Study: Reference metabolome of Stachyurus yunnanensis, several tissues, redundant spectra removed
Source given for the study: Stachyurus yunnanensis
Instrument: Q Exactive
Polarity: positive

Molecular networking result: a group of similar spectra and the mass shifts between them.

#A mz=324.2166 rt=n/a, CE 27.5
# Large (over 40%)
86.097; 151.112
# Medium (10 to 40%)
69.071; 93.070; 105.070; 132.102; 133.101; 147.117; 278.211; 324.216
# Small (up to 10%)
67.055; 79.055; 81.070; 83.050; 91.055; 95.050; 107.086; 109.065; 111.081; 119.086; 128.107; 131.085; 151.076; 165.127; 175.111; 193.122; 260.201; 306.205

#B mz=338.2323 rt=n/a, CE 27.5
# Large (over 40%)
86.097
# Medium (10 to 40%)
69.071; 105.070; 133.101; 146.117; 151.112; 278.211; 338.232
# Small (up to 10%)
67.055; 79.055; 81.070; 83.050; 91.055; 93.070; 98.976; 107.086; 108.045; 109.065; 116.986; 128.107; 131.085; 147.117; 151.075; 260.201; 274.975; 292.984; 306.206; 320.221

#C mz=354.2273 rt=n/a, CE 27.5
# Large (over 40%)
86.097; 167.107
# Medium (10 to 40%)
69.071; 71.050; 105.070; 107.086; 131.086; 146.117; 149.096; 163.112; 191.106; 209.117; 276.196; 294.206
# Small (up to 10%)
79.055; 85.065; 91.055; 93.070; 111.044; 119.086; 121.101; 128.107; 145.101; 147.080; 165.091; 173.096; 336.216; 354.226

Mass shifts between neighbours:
B - A: 14.016 (+CH2)
C - B: 15.995 (+O)

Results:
A: Fragments: 278.211 C17H28NO2+, 151.112 C10H15O+, 133.101 C10H13+, 132.102 C6H14NO2+, 105.070 C8H9+, 86.097 C5H12N+. Putatively JA-L-Ile (C18H29NO4, [M+H]+): C(C)C(C)C(NC(=O)CC1CCC(=O)C1CC=CCC)C(=O)O Isomers are not excluded.
B: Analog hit: JA-L-Ile | CCC=CCC1C(=O)CCC1CC(=O)NC(C(=O)O)C(C)CC | [M+H]+ | delta +14.0157 | +CH2. So [M+H]+ of C19H31NO4. Likely change: one more CH2 (methylated form or homolog).
C: The ion is C19H32NO5+.
